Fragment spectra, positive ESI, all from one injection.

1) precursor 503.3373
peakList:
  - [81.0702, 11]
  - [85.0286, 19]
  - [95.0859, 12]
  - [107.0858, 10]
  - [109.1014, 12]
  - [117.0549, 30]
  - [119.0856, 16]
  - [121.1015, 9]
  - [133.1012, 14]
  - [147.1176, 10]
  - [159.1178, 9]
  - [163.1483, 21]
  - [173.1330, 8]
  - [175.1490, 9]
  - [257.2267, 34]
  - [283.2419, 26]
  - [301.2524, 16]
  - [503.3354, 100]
Composition C30H47O6+; not identified further. Class: Prenol lipids. Eluted at 684 s.
Peak assignments: 81.0702 C6H9+ | 85.0286 C4H5O2+ | 95.0859 C7H11+ | 107.0858 C8H11+ | 109.1014 C8H13+ | 117.0549 C5H9O3+ | 119.0856 C9H11+ | 121.1015 C9H13+ | 133.1012 C10H13+ | 147.1176 C11H15+ | 159.1178 C12H15+ | 163.1483 C12H19+ | 173.1330 C13H17+ | 175.1490 C13H19+ | 257.2267 C19H29+ | 283.2419 C21H31+ | 301.2524 C21H33O+ | 503.3354 C30H47O6+ precursor

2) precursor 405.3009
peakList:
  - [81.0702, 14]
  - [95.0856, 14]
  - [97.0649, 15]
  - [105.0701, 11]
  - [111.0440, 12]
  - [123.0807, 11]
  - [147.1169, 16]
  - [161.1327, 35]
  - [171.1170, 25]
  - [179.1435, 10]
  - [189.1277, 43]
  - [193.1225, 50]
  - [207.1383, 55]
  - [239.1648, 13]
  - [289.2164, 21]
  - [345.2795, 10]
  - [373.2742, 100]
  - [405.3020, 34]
Composition C25H41O4+; not identified further. Eluted at 701 s.
Peak assignments: 81.0702 C6H9+ | 95.0856 C7H11+ | 97.0649 C6H9O+ | 105.0701 C8H9+ | 111.0440 C6H7O2+ | 123.0807 C8H11O+ | 147.1169 C11H15+ | 161.1327 C12H17+ | 171.1170 C13H15+ | 179.1435 C12H19O+ | 189.1277 C13H17O+ | 193.1225 C12H17O2+ | 207.1383 C13H19O2+ | 239.1648 C14H23O3+ | 289.2164 C19H29O2+ | 345.2795 C23H37O2+ | 373.2742 C24H37O3+ | 405.3020 C25H41O4+ precursor

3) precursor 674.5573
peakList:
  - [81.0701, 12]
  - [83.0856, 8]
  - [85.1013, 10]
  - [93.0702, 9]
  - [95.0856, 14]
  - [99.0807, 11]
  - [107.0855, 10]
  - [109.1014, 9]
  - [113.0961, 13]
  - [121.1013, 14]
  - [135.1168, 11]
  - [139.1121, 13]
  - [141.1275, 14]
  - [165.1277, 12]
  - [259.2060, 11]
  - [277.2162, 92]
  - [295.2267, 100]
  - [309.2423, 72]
Composition C38H76NO8+; not identified further. Eluted at 718 s.
Peak assignments: 81.0701 C6H9+ | 83.0856 C6H11+ | 85.1013 C6H13+ | 93.0702 C7H9+ | 95.0856 C7H11+ | 99.0807 C6H11O+ | 107.0855 C8H11+ | 109.1014 C8H13+ | 113.0961 C7H13O+ | 121.1013 C9H13+ | 135.1168 C10H15+ | 139.1121 C9H15O+ | 141.1275 C9H17O+ | 165.1277 C11H17O+ | 259.2060 C18H27O+ | 277.2162 C18H29O2+ | 295.2267 C18H31O3+ | 309.2423 C19H33O3+

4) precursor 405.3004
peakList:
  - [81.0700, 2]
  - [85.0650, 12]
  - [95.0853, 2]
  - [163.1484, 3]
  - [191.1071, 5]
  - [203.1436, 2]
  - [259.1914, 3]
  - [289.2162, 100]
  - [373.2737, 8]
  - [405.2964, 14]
Composition C25H41O4+; not identified further. Eluted at 717 s.
Peak assignments: 85.0650 C5H9O+ | 191.1071 C12H15O2+ | 289.2162 C19H29O2+ | 373.2737 C24H37O3+ | 405.2964 C25H41O4+ precursor

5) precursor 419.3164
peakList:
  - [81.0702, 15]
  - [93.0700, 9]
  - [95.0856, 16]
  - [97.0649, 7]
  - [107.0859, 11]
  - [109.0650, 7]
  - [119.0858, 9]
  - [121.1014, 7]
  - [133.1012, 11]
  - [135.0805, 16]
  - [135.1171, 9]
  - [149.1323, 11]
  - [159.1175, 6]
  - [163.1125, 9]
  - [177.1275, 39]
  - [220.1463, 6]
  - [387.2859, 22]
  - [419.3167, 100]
Composition C26H43O4+; not identified further. Eluted at 702 s.
Peak assignments: 81.0702 C6H9+ | 93.0700 C7H9+ | 95.0856 C7H11+ | 97.0649 C6H9O+ | 107.0859 C8H11+ | 109.0650 C7H9O+ | 119.0858 C9H11+ | 121.1014 C9H13+ | 133.1012 C10H13+ | 135.0805 C9H11O+ | 135.1171 C10H15+ | 149.1323 C11H17+ | 159.1175 C12H15+ | 163.1125 C11H15O+ | 177.1275 C12H17O+ | 220.1463 C14H20O2+• | 419.3167 C26H43O4+ precursor

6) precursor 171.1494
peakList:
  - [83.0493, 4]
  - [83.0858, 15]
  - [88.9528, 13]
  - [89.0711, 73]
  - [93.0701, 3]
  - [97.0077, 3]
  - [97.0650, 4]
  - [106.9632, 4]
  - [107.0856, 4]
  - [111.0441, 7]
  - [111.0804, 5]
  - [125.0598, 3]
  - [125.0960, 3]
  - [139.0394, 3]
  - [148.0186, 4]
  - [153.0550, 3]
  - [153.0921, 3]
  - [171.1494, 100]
C9H19N2O+; most likely C9H18N2O as [M+H]+. No structure assigned. Eluted at 822 s.
Peak assignments: 83.0493 C5H7O+ | 83.0858 C6H11+ | 89.0711 C3H9N2O+ | 93.0701 C7H9+ | 97.0650 C6H9O+ | 107.0856 C8H11+ | 111.0804 C7H11O+ | 125.0960 C8H13O+ | 171.1494 C9H19N2O+ precursor

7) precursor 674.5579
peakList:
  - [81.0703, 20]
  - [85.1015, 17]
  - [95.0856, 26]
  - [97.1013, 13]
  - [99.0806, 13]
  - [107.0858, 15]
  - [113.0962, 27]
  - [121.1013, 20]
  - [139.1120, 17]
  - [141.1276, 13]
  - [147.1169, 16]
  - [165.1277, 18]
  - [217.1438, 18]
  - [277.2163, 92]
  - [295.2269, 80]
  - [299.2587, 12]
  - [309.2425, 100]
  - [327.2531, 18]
Composition C38H76NO8+; not identified further. Eluted at 735 s.
Peak assignments: 81.0703 C6H9+ | 85.1015 C6H13+ | 95.0856 C7H11+ | 97.1013 C7H13+ | 99.0806 C6H11O+ | 107.0858 C8H11+ | 113.0962 C7H13O+ | 121.1013 C9H13+ | 139.1120 C9H15O+ | 141.1276 C9H17O+ | 147.1169 C11H15+ | 165.1277 C11H17O+ | 217.1438 C11H21O4+ | 277.2163 C18H29O2+ | 295.2269 C18H31O3+ | 299.2587 C18H35O3+ | 309.2425 C19H33O3+ | 327.2531 C19H35O4+

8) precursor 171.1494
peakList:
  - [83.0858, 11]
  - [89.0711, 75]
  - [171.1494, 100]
C9H19N2O+; most likely C9H18N2O as [M+H]+. No structure assigned. Eluted at 749 s.
Chance of each structure for C9H18N2O [M+H]+: 2-amino-N-cyclohexylpropanamide, CC(N)C(=O)NC1CCCCC1: 0.08 | 2-(methylamino)-N-(1-methylcyclopentyl)acetamide, CNCC(=O)NC1(C)CCCC1: 0.04 | 1-Cyclohexyl-3-ethylurea, CCNC(=O)NC1CCCCC1: 0.04 | something else: 0.84
Peak assignments: 83.0858 C6H11+ | 89.0711 C3H9N2O+ | 171.1494 C9H19N2O+ precursor

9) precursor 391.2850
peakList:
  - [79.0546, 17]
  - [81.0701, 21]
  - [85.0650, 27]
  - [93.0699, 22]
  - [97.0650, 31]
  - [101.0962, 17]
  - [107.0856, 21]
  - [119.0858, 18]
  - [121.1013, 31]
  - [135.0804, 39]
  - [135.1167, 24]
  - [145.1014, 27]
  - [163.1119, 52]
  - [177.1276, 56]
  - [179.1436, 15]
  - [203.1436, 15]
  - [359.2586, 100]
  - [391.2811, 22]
Composition C24H39O4+; not identified further. Eluted at 673 s.
Peak assignments: 79.0546 C6H7+ | 81.0701 C6H9+ | 85.0650 C5H9O+ | 93.0699 C7H9+ | 97.0650 C6H9O+ | 101.0962 C6H13O+ | 107.0856 C8H11+ | 119.0858 C9H11+ | 121.1013 C9H13+ | 135.0804 C9H11O+ | 135.1167 C10H15+ | 145.1014 C11H13+ | 163.1119 C11H15O+ | 177.1276 C12H17O+ | 179.1436 C12H19O+ | 203.1436 C14H19O+ | 359.2586 C23H35O3+ | 391.2811 C24H39O4+ precursor

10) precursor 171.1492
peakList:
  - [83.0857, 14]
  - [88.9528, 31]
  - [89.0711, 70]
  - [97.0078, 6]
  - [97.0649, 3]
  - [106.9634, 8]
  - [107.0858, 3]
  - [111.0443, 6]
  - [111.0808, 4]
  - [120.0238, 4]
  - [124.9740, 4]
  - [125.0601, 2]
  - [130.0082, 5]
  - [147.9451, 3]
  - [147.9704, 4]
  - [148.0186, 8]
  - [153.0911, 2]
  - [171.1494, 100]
C9H19N2O+; most likely C9H18N2O as [M+H]+. No structure assigned. Eluted at 805 s.
Peak assignments: 83.0857 C6H11+ | 89.0711 C3H9N2O+ | 97.0649 C6H9O+ | 107.0858 C8H11+ | 111.0808 C7H11O+ | 171.1494 C9H19N2O+ precursor

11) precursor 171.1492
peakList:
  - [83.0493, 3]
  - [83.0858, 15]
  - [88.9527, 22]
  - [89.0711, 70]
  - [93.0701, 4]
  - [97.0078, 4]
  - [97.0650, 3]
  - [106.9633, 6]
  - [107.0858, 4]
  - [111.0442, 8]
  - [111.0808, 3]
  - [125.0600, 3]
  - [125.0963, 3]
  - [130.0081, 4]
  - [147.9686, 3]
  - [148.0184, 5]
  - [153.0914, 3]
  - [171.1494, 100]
C9H19N2O+; most likely C9H18N2O as [M+H]+. No structure assigned. Eluted at 811 s.
Peak assignments: 83.0493 C5H7O+ | 83.0858 C6H11+ | 89.0711 C3H9N2O+ | 93.0701 C7H9+ | 97.0650 C6H9O+ | 107.0858 C8H11+ | 111.0808 C7H11O+ | 125.0963 C8H13O+ | 171.1494 C9H19N2O+ precursor

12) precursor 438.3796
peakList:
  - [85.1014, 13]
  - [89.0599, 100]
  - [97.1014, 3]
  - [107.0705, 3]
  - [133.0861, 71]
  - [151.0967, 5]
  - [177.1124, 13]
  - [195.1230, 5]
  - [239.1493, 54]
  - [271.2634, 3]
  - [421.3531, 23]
C23H52NO6+; most likely C23H48O6 as [M+NH4]+. No structure assigned. Eluted at 667 s.
Chance of each structure for C23H48O6 [M+NH4]+: 2-[2-[2-[2-(2-tridecoxyethoxy)ethoxy]ethoxy]ethoxy]ethanol, CCCCCCCCCCCCCOCCOCCOCCOCCOCCO: 0.30 | something else: 0.70
Peak assignments: 85.1014 C6H13+ | 151.0967 C6H15O4+ | 195.1230 C8H19O5+ | 239.1493 C10H23O6+ | 421.3531 C23H49O6+

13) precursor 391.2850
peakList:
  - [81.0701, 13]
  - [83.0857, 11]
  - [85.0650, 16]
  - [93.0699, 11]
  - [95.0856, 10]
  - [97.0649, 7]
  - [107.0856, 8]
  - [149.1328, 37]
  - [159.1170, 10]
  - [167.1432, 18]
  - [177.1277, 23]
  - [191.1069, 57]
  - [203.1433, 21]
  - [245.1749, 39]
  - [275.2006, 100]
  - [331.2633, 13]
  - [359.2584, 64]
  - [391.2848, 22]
Best ion formula, uncertain: C24H39O4+. Eluted at 698 s.
Peak assignments: 81.0701 C6H9+ | 83.0857 C6H11+ | 85.0650 C5H9O+ | 93.0699 C7H9+ | 95.0856 C7H11+ | 97.0649 C6H9O+ | 107.0856 C8H11+ | 149.1328 C11H17+ | 159.1170 C12H15+ | 167.1432 C11H19O+ | 177.1277 C12H17O+ | 191.1069 C12H15O2+ | 203.1433 C14H19O+ | 245.1749 C13H25O4+ | 275.2006 C18H27O2+ | 331.2633 C22H35O2+ | 359.2584 C23H35O3+ | 391.2848 C24H39O4+ precursor

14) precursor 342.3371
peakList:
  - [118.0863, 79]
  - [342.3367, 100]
Composition C21H44NO2+; not identified further. Eluted at 778 s.
Peak assignments: 118.0863 C5H12NO2+ | 342.3367 C21H44NO2+ precursor

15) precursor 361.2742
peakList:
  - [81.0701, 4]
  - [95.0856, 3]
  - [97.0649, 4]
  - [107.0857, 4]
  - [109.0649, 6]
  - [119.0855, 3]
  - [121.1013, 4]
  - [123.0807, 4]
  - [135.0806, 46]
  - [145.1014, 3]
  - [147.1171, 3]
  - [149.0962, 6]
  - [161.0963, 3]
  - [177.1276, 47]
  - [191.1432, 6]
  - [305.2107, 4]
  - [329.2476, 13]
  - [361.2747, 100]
Composition C23H37O3+; not identified further. Eluted at 684 s.
Peak assignments: 81.0701 C6H9+ | 95.0856 C7H11+ | 97.0649 C6H9O+ | 107.0857 C8H11+ | 109.0649 C7H9O+ | 119.0855 C9H11+ | 121.1013 C9H13+ | 123.0807 C8H11O+ | 135.0806 C9H11O+ | 145.1014 C11H13+ | 147.1171 C11H15+ | 149.0962 C10H13O+ | 161.0963 C11H13O+ | 177.1276 C12H17O+ | 191.1432 C13H19O+ | 305.2107 C19H29O3+ | 329.2476 C22H33O2+ | 361.2747 C23H37O3+ precursor

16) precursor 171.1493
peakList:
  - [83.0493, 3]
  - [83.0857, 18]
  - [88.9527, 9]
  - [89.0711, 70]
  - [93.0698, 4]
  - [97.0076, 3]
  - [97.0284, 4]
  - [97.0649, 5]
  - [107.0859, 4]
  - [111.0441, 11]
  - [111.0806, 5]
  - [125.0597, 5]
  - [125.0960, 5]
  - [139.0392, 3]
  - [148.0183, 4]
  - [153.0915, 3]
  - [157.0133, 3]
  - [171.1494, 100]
C9H19N2O+; most likely C9H18N2O as [M+H]+. No structure assigned. Eluted at 832 s.
Peak assignments: 83.0493 C5H7O+ | 83.0857 C6H11+ | 89.0711 C3H9N2O+ | 93.0698 C7H9+ | 97.0649 C6H9O+ | 107.0859 C8H11+ | 111.0806 C7H11O+ | 125.0960 C8H13O+ | 171.1494 C9H19N2O+ precursor

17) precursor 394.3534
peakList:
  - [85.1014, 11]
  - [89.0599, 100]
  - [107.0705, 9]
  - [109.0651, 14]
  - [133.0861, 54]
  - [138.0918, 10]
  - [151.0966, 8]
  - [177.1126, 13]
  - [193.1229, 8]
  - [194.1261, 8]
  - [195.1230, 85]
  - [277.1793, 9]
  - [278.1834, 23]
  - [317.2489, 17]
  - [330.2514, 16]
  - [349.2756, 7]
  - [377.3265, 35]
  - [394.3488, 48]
C21H48NO5+; most likely C21H44O5 as [M+NH4]+. No structure assigned. Eluted at 669 s.
Chance of each structure for C21H44O5 [M+NH4]+: 2-[2-[2-(2-tridecoxyethoxy)ethoxy]ethoxy]ethanol, CCCCCCCCCCCCCOCCOCCOCCOCCO: 0.13 | 2-[2-[2-(2-tridecan-7-yloxyethoxy)ethoxy]ethoxy]ethanol, CCCCCCC(CCCCCC)OCCOCCOCCOCCO: 0.06 | CCCCCCCCCCCC(C)OCCOCCOCCOCCO (in silico): 0.04 | something else: 0.77
Peak assignments: 85.1014 C6H13+ | 107.0705 C4H11O3+ | 109.0651 C7H9O+ | 151.0966 C6H15O4+ | 195.1230 C8H19O5+ | 377.3265 C21H45O5+ | 394.3488 C21H48NO5+ precursor

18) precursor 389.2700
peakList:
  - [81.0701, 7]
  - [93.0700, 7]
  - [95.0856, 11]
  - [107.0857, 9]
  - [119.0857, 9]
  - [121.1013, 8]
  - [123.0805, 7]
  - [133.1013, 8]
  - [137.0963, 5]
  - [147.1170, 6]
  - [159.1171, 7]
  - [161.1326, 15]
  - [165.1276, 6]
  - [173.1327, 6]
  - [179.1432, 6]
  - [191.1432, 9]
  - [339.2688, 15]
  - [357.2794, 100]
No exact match. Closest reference: ChenoDeoxyCholic acid, CC(CCC(=O)O)C1CCC2C3C(O)CC4CC(O)CCC4(C)C3CCC12C ([M+H-H2O]+ 375.2894), shifted by +13.9793 (+O -H2). Ion formula C24H37O4+. The formula is firmer than the structure. Eluted at 686 s.
Peak assignments: 81.0701 C6H9+ | 93.0700 C7H9+ | 95.0856 C7H11+ | 107.0857 C8H11+ | 119.0857 C9H11+ | 121.1013 C9H13+ | 123.0805 C8H11O+ | 133.1013 C10H13+ | 137.0963 C9H13O+ | 147.1170 C11H15+ | 159.1171 C12H15+ | 161.1326 C12H17+ | 173.1327 C13H17+

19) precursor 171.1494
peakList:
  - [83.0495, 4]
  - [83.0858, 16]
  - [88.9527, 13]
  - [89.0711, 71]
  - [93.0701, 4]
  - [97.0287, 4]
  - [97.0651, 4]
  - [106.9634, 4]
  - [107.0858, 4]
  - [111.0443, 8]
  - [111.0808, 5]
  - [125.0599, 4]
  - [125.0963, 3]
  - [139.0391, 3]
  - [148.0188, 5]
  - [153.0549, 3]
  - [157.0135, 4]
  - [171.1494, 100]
C9H19N2O+; most likely C9H18N2O as [M+H]+. No structure assigned. Eluted at 827 s.
Peak assignments: 83.0495 C5H7O+ | 83.0858 C6H11+ | 89.0711 C3H9N2O+ | 93.0701 C7H9+ | 97.0651 C6H9O+ | 107.0858 C8H11+ | 111.0808 C7H11O+ | 125.0963 C8H13O+ | 171.1494 C9H19N2O+ precursor

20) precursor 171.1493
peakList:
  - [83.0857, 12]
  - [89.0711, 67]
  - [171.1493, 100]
C9H19N2O+; most likely C9H18N2O as [M+H]+. No structure assigned. Eluted at 782 s.
Peak assignments: 83.0857 C6H11+ | 89.0711 C3H9N2O+ | 171.1493 C9H19N2O+ precursor

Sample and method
Source given for the study: environmental samples
MS platform: Q Exactive
Setting: coral reef, Moorea
Extract: solid-phase extraction (PPL)
Material: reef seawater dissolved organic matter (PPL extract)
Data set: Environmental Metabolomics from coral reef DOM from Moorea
